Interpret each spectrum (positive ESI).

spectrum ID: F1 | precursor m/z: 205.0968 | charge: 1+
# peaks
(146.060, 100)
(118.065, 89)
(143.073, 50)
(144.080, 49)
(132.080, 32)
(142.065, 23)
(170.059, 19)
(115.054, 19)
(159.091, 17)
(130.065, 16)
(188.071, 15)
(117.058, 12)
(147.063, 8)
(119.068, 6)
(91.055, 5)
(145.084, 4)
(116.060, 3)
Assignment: Tryptophan, C11H12N2O2, [M+H]+, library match (level 2). SMILES NC(Cc1c[nH]c2ccccc12)C(=O)O. Class: Organoheterocyclic compounds / Indoles and derivatives. Observed at 0.9 min.
Annotated peaks: 188.071 C11H10NO2+ (NH3 lost) | 170.059 C11H8NO+ (H2O + NH3 lost) | 159.091 C10H11N2+ tryptophan immonium | 146.060 C9H8NO+ (C2H5NO lost) | 144.080 C10H10N+ (CH3NO2 lost) | 143.073 C10H9N+• | 142.065 C10H8N+ (CH5NO2 lost) | 132.080 C9H10N+ (*Cc1c[nH]c2ccccc12) | 130.065 C9H8N+ indolylmethyl (quinolinium) | 118.065 C8H8N+ (*c1c[nH]c2ccccc12) | 117.058 C8H7N+• | 115.054 C9H7+ (C2H6N2O2 lost) | 91.055 C7H7+

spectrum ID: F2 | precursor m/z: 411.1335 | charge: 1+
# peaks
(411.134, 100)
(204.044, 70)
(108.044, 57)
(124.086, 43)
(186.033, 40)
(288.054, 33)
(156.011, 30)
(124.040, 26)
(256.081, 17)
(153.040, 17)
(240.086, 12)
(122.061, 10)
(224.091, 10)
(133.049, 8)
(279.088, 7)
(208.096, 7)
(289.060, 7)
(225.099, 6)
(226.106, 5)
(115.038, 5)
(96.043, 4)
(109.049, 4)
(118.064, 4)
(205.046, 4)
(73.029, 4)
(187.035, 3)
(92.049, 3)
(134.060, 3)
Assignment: Likely formula C17H22N4O6S ([M+H]+, ion C17H23N4O6S+). Observed at 1.8 min.
Annotated peaks: 411.134 precursor | 288.054 C11H14NO6S+ | 279.088 C15H11N4O2+ | 256.081 C11H14NO6+ | 240.086 C11H14NO5+ | 226.106 C11H16NO4+ | 224.091 C11H14NO4+ | 208.096 C11H14NO3+ | 186.033 C6H8N3O2S+ | 156.011 C6H6NO2S+ | 153.040 C5H5N4O2+ | 134.060 C8H8NO+ | 133.049 C5H9O4+ | 124.086 C6H10N3+ | 124.040 C6H6NO2+ | 115.038 C5H7O3+ | 108.044 C6H6NO+ | 92.049 C6H6N+ | 73.029 C3H5O2+
Chance of each structure for C17H22N4O6S [M+H]+: Cc1cc(C)nc(NS(=O)(=O)c2ccc(NC3OCC(O)C(O)C3O)cc2)n1 (in silico), p=0.16 | Cc1cc(C)nc(NS(=O)(=O)c2ccc(NC3OC(CO)C(O)C3O)cc2)n1 (in silico), p=0.04 | other, p=0.80

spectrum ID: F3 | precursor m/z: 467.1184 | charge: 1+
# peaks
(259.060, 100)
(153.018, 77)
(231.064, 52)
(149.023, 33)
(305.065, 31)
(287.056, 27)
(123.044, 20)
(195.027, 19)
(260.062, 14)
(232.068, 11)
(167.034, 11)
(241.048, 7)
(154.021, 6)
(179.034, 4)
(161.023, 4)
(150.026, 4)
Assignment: [M+H]+ of C21H22O12: Taxifolin 7-glucoside, O=C1c2c(O)cc(OC3OC(CO)C(O)C(O)C3O)cc2OC(c2ccc(O)c(O)c2)C1O, or an isomer much like it. Class: Flavonoids. Observed at 1.9 min.
Annotated peaks: 305.065 C15H13O7+ | 287.056 C15H11O6+ | 259.060 C14H11O5+ | 231.064 C13H11O4+ | 179.034 C9H7O4+ | 167.034 C8H7O4+ | 161.023 C9H5O3+ | 153.018 C7H5O4+ | 149.023 C8H5O3+ | 123.044 C7H7O2+
Chance of each structure for C21H22O12 [M+H]+: Taxifolin 7-glucoside, O=C1c2c(O)cc(OC3OC(CO)C(O)C(O)C3O)cc2OC(c2ccc(O)c(O)c2)C1O, p=0.08 | Taxifolin-3-glucoside, O=C1c2c(O)cc(O)cc2OC(c2ccc(O)c(O)c2)C1OC1OC(CO)C(O)C(O)C1O, p=0.05 | O=C1c2c(O)cc(O)cc2OC(c2ccc(O)c(OC3OC(CO)C(O)C(O)C3O)c2)C1O, p=0.04 | other, p=0.83

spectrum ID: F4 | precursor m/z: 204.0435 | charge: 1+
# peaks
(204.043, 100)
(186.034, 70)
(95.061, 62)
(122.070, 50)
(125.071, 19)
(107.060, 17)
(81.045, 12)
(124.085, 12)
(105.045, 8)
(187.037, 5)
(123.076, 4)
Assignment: Likely formula C6H9N3O3S ([M+H]+, ion C6H10N3O3S+). Observed at 3.0 min.
Annotated peaks: 204.043 precursor | 186.034 C6H8N3O2S+ (H2O lost) | 125.071 C6H9N2O+ (HNO2S lost) | 122.070 C6H8N3+ (H2O3S lost) | 107.060 C6H7N2+ (H3NO3S lost) | 105.045 C6H5N2+ (H5NO3S lost) | 95.061 C5H7N2+ | 81.045 C4H5N2+

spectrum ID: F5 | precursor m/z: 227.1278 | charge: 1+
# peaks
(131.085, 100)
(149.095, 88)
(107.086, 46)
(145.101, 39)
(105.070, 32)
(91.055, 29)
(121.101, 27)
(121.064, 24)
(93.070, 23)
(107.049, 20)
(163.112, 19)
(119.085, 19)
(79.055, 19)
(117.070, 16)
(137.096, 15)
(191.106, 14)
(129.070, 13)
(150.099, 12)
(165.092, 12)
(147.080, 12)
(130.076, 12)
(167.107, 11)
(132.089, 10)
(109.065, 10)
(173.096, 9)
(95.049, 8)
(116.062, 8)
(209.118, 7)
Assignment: [M+H]+, C12H18O4, O=C(O)CC1CCC(=O)C1CC=CCCO, 12-hydroxyjasmonic acid [level 2]. Class: Lipids and lipid-like molecules / Fatty Acyls. Observed at 3.2 min.
Annotated peaks: 209.118 C12H17O3+ (H2O lost) | 191.106 C12H15O2+ (2 H2O lost) | 173.096 C12H13O+ (3 H2O lost) | 167.107 C10H15O2+ (*C1CCC(=O)C1CC=CCCO) | 165.092 C10H13O2+ (C2H6O2 lost) | 163.112 C11H15O+ (CH2O2 + H2O lost) | 149.095 C10H13O+ (C2H6O3 lost) | 147.080 C10H11O+ (C2H8O3 lost) | 145.101 C11H13+ (CH6O4 lost) | 137.096 C9H13O+ (C3H6O3 lost) | 131.085 C10H11+ (C2H8O4 lost) | 129.070 C10H9+ (C2H10O4 lost) | 121.101 C9H13+ | 121.064 C8H9O+ | 119.085 C9H11+ | 117.070 C9H9+ | 109.065 C7H9O+ | 107.086 C8H11+ | 107.049 C7H7O+ | 105.070 C8H9+ | 95.049 C6H7O+ | 93.070 C7H9+ | 91.055 C7H7+ | 79.055 C6H7+

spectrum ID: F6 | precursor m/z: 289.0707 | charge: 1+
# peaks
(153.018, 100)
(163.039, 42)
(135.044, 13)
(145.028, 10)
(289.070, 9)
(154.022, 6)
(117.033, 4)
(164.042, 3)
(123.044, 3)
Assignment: Eriodictyol, C15H12O6, [M+H]+, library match (level 2). SMILES c1c(C2CC(=O)c3c(O)cc(O)cc3O2)ccc(O)c1O Alternative with the same formula: O=C1c2cc(O)cc(O)c2OCC1c1ccc(O)c(O)c1. (Phenylpropanoids and polyketides / Flavonoids). Observed at 3.3 min.
Annotated peaks: 289.070 precursor | 163.039 C9H7O3+ | 153.018 C7H5O4+ | 145.028 C9H5O2+ | 135.044 C8H7O2+ | 123.044 C7H7O2+ | 117.033 C8H5O+

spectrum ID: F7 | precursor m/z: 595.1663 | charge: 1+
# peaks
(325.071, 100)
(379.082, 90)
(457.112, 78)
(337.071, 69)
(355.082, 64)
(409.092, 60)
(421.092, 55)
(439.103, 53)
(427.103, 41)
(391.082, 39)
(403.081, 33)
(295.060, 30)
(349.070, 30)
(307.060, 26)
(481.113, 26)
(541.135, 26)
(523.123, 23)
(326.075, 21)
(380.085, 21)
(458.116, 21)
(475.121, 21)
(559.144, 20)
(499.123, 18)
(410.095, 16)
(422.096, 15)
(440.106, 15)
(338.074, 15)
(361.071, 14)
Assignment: C27H30O15, seen as [M+H]+. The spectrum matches Vicenin 2, O=c1cc(-c2ccc(O)cc2)oc2c(C3OC(CO)C(O)C(O)C3O)c(O)c(C3OC(CO)C(O)C(O)C3O)c(O)c12 (MSI level 2). Could also be 5,7-dihydroxy-3-(4-hydroxyphenyl)-6,8-bis[3,4,5-trihydroxy-6-(hydroxymethyl)oxan-2-yl]chromen-4-one (O=c1c(-c2ccc(O)cc2)coc2c(C3OC(CO)C(O)C(O)C3O)c(O)c(C3OC(CO)C(O)C(O)C3O)c(O)c12). Belongs to Phenylpropanoids and polyketides / Flavonoids. Observed at 3.3 min.
Annotated peaks: 559.144 C27H27O13+ (2 H2O lost) | 541.135 C27H25O12+ (3 H2O lost) | 523.123 C27H23O11+ (H8O4 lost) | 499.123 C25H23O11+ (C2H8O4 lost) | 481.113 C25H21O10+ | 457.112 C23H21O10+ | 427.103 C22H19O9+ | 355.082 C19H15O7+ | 337.071 C19H13O6+ | 325.071 C18H13O6+ | 307.060 C18H11O5+ | 295.060 C17H11O5+

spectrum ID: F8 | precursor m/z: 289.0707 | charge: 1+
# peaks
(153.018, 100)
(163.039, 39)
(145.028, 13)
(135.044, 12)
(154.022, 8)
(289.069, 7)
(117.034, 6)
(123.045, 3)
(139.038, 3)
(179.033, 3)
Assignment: Putatively Eriodictyol (C15H12O6, [M+H]+): O=C1CC(c2ccc(O)c(O)c2)Oc2cc(O)cc(O)c21 Could also be O=C1c2cc(O)cc(O)c2OCC1c1ccc(O)c(O)c1. Belongs to Flavonoids. Observed at 3.5 min.
Annotated peaks: 289.069 precursor | 179.033 C9H7O4+ | 163.039 C9H7O3+ | 153.018 C7H5O4+ | 145.028 C9H5O2+ | 135.044 C8H7O2+ | 123.045 C7H7O2+ | 117.034 C8H5O+

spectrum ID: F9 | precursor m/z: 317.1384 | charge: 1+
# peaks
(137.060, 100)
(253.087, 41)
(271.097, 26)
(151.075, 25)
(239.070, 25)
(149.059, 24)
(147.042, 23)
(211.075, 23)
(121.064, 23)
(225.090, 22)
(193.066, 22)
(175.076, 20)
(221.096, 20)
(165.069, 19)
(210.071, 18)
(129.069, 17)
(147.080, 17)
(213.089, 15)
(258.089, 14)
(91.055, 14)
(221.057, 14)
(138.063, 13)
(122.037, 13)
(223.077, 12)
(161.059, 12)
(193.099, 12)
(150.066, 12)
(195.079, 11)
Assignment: Likely formula C18H20O5 ([M+H]+, ion C18H21O5+). Observed at 3.5 min.
Annotated peaks: 271.097 C16H15O4+ (C2H6O lost) | 258.089 C15H14O4+• | 253.087 C16H13O3+ (C2H8O2 lost) | 239.070 C15H11O3+ (C3H10O2 lost) | 221.096 C16H13O+ (C2H8O4 lost) | 211.075 C14H11O2+ | 165.069 C13H9+ | 151.075 C9H11O2+ | 149.059 C9H9O2+ | 147.080 C10H11O+ | 137.060 C8H9O2+ | 121.064 C8H9O+ | 91.055 C7H7+
Chance of each structure for C18H20O5 [M+H]+: COc1cc(C2Cc3cc(CCCO)cc(O)c3O2)ccc1O (in silico), p=0.13 | other, p=0.87

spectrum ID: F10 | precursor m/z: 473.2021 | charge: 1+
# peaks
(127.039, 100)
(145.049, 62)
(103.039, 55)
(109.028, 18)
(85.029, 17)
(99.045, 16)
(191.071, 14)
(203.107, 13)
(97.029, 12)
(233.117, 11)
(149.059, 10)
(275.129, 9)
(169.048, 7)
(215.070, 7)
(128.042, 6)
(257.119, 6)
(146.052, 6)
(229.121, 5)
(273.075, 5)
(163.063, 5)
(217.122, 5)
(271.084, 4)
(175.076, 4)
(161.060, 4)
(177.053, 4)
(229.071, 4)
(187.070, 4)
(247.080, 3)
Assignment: Likely formula C22H32O11 ([M+H]+, ion C22H33O11+). Observed at 4.0 min.
Annotated peaks: 233.117 C14H17O3+ | 217.122 C14H17O2+ | 215.070 C13H11O3+ | 203.107 C13H15O2+ | 191.071 C11H11O3+ | 175.076 C11H11O2+ | 169.048 C8H9O4+ | 161.060 C10H9O2+ | 149.059 C9H9O2+ | 145.049 C6H9O4+ | 127.039 C6H7O3+ | 109.028 C6H5O2+ | 103.039 C4H7O3+ | 99.045 C5H7O2+ | 97.029 C5H5O2+ | 85.029 C4H5O2+

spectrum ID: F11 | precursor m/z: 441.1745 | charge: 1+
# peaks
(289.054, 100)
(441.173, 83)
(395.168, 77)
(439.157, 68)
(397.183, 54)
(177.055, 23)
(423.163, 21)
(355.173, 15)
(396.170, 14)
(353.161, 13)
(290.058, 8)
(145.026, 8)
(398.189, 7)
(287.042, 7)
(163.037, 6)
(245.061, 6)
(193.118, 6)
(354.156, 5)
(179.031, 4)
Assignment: Likely formula C19H30O10 ([M+Na]+, ion C19H30NaO10+). Observed at 4.0 min.
Annotated peaks: 441.173 precursor | 423.163 C19H28NaO9+ (H2O lost) | 397.183 C18H30NaO8+ (CO2 lost) | 395.168 C18H28NaO8+ (CH2O2 lost) | 355.173 C16H28NaO7+ (C3H2O3 lost) | 289.054 C11H13O9+ | 179.031 C7H8NaO4+ | 177.055 C10H9O3+ | 163.037 C7H8NaO3+ | 145.026 C7H6NaO2+

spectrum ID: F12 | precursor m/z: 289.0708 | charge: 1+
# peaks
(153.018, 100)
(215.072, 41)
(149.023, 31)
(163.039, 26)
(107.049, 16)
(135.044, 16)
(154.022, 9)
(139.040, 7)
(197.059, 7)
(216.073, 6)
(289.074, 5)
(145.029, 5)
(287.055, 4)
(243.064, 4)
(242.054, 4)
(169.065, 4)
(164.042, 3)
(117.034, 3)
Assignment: Putatively Dihydrokaempferol (C15H12O6, [M+H]+): O=C1c2c(O)cc(O)cc2OC(c2ccc(O)cc2)C1O. Belongs to Flavonoids. Observed at 4.1 min.
Annotated peaks: 289.074 precursor | 243.064 C14H11O4+ (CH2O2 lost) | 197.059 C13H9O2+ (C2H4O4 lost) | 163.039 C9H7O3+ | 153.018 C7H5O4+ | 149.023 C8H5O3+ | 135.044 C8H7O2+ | 107.049 C7H7O+

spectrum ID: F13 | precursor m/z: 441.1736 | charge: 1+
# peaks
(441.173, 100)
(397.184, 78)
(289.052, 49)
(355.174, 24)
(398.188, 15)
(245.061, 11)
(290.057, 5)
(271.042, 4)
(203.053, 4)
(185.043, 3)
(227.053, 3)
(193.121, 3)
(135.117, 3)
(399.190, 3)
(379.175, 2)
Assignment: Likely formula C19H30O10 ([M+Na]+, ion C19H30NaO10+). Observed at 4.2 min.
Annotated peaks: 441.173 precursor | 397.184 C18H30NaO8+ (CO2 lost) | 289.052 C9H14NaO9+ | 271.042 C9H12NaO8+ | 227.053 C8H12NaO6+ | 203.053 C6H12NaO6+ | 185.043 C6H10NaO5+
Chance of each structure for C19H30O10 [M+Na]+: CC(C)C1=CC(OC2OC(COC(=O)CC(=O)O)C(O)C(O)C2O)C(C)(O)CC1, p=0.17 | C=CC(C)(O)CCC=C(C)COC1OC(COC(=O)CC(=O)O)C(O)C(O)C1O (in silico), p=0.05 | other, p=0.78

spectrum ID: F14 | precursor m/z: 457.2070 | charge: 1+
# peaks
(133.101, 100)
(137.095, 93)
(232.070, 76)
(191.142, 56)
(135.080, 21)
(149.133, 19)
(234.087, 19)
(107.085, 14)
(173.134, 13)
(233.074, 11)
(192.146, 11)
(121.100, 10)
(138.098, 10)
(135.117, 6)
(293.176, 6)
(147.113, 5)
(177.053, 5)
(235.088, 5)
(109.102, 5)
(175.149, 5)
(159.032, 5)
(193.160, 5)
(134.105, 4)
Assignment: Likely formula C22H32O10 ([M+H]+, ion C22H33O10+). Class: Fatty Acyls. Observed at 4.3 min.
Annotated peaks: 191.142 C13H19O+ | 175.149 C13H19+ | 149.133 C11H17+ | 137.095 C9H13O+ | 135.117 C10H15+ | 135.080 C9H11O+ | 133.101 C10H13+ | 109.102 C8H13+ | 107.085 C8H11+
Chance of each structure for C22H32O10 [M+H]+: CC1=CC(=O)CC(C)(C)C1C=CC(C)OC1OC(COC(=O)CC(=O)O)C(O)C(O)C1O (in silico), p=0.21 | other, p=0.79

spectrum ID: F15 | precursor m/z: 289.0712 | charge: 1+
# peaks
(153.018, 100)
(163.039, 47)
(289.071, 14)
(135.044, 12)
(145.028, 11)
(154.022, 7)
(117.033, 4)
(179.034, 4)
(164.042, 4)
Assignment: Eriodictyol, C15H12O6, [M+H]+, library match (level 2). SMILES O=C1CC(c2ccc(O)c(O)c2)Oc2cc(O)cc(O)c21 Alternative with the same formula: O=C1c2cc(O)cc(O)c2OCC1c1ccc(O)c(O)c1. Compound class: Flavonoids. Observed at 4.4 min.
Annotated peaks: 289.071 precursor | 179.034 C9H7O4+ | 163.039 C9H7O3+ | 153.018 C7H5O4+ | 145.028 C9H5O2+ | 135.044 C8H7O2+ | 117.033 C8H5O+

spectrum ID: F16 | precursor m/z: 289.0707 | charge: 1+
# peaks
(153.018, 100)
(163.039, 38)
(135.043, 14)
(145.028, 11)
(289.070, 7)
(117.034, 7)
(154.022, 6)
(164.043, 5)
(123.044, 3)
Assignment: [M+H]+ of Eriodictyol (C15H12O6); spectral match. O=C1CC(c2ccc(O)c(O)c2)Oc2cc(O)cc(O)c21 The spectrum does not separate it from O=C1c2cc(O)cc(O)c2OCC1c1ccc(O)c(O)c1. Class: Flavonoids. Observed at 4.5 min.
Annotated peaks: 289.070 precursor | 163.039 C9H7O3+ | 153.018 C7H5O4+ | 145.028 C9H5O2+ | 135.043 C8H7O2+ | 123.044 C7H7O2+ | 117.034 C8H5O+

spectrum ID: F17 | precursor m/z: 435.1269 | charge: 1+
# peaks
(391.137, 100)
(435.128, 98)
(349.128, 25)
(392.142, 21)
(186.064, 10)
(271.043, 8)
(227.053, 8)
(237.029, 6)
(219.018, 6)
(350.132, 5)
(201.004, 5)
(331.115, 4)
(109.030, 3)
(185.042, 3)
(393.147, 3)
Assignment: Likely formula C19H24O10 ([M+Na]+, ion C19H24NaO10+). Observed at 4.5 min.
Annotated peaks: 435.128 precursor | 391.137 C18H24NaO8+ (CO2 lost) | 349.128 C18H21O7+ (CH3NaO3 lost) | 271.043 C9H12NaO8+ | 227.053 C8H12NaO6+
Chance of each structure for C19H24O10 [M+Na]+: C=CCc1ccc(OC2OC(COC(=O)CC(=O)O)C(O)C(O)C2O)c(OC)c1, p=0.34 | other, p=0.66

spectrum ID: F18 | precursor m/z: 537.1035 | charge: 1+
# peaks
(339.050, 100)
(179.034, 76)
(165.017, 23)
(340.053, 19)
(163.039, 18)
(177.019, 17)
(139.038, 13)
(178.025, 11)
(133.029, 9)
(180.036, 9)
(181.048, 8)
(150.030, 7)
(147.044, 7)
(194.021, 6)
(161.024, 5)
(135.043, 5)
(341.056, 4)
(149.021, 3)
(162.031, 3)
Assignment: Likely formula C27H20O12 ([M+H]+, ion C27H21O12+). Observed at 4.6 min.
Annotated peaks: 339.050 C18H11O7+ | 179.034 C9H7O4+ | 177.019 C9H5O4+ | 165.017 C8H5O4+ | 163.039 C9H7O3+ | 161.024 C9H5O3+ | 147.044 C9H7O2+ | 135.043 C8H7O2+ | 133.029 C8H5O2+
Chance of each structure for C27H20O12 [M+H]+: Sagecoumarin, O=C(C=Cc1ccc(Oc2cc3cc(O)c(O)cc3oc2=O)c(O)c1)OC(Cc1ccc(O)c(O)c1)C(=O)O, p=0.24 | other, p=0.76

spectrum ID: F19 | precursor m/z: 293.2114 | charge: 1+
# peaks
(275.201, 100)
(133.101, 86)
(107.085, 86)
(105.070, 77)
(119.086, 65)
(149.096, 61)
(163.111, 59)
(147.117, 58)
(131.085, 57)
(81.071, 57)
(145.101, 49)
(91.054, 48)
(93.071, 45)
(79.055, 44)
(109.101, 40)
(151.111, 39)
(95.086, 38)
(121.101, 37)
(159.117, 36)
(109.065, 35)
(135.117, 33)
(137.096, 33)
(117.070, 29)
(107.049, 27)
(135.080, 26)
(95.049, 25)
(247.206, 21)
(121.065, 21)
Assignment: Likely formula C18H28O3 ([M+H]+, ion C18H29O3+). Observed at 5.0 min.
Annotated peaks: 275.201 C18H27O2+ (H2O lost) | 247.206 C17H27O+ (CH2O2 lost) | 163.111 C11H15O+ | 159.117 C12H15+ | 151.111 C10H15O+ | 149.096 C10H13O+ | 147.117 C11H15+ | 145.101 C11H13+ | 137.096 C9H13O+ | 135.117 C10H15+ | 135.080 C9H11O+ | 133.101 C10H13+ | 131.085 C10H11+ | 121.101 C9H13+ | 121.065 C8H9O+ | 119.086 C9H11+ | 117.070 C9H9+ | 109.101 C8H13+ | 109.065 C7H9O+ | 107.085 C8H11+ | 107.049 C7H7O+ | 105.070 C8H9+ | 95.086 C7H11+ | 95.049 C6H7O+ | 93.071 C7H9+ | 91.054 C7H7+ | 81.071 C6H9+
Chance of each structure for C18H28O3 [M+H]+: 10-OPDA, CCC=CCC1C=CC(=O)C1CCCCCCCC(=O)O, p=0.05 | 8-[3-oxo-2-[(E)-pent-2-enyl]cyclopenten-1-yl]octanoic acid, CCC=CCC1=C(CCCCCCCC(=O)O)CCC1=O, p=0.05 | other, p=0.90

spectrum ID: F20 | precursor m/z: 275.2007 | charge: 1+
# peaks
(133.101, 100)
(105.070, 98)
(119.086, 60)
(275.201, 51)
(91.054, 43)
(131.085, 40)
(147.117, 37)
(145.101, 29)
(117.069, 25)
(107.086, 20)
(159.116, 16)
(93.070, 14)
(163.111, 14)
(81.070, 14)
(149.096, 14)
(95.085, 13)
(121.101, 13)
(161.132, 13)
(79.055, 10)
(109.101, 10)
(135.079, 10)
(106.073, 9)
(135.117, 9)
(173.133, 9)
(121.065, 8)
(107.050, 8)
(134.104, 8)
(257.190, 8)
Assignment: Ion formula C18H27O2+; adduct and structure open. Class: Fatty Acyls. Observed at 5.0 min.
Annotated peaks: 275.201 precursor | 257.190 C18H25O+ (H2O lost) | 173.133 C13H17+ | 161.132 C12H17+ | 159.116 C12H15+ | 149.096 C10H13O+ | 147.117 C11H15+ | 145.101 C11H13+ | 135.117 C10H15+ | 133.101 C10H13+ | 131.085 C10H11+ | 121.101 C9H13+ | 121.065 C8H9O+ | 119.086 C9H11+ | 117.069 C9H9+ | 109.101 C8H13+ | 107.086 C8H11+ | 105.070 C8H9+ | 95.085 C7H11+ | 93.070 C7H9+ | 91.054 C7H7+ | 81.070 C6H9+

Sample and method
Source given for the study: food metagenome
Mass spectrometer: maXis
Extract: ethanol
Method: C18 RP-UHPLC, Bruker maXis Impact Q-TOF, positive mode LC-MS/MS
Material: food and beverage
Data set: Global Foodomics dataset 3500
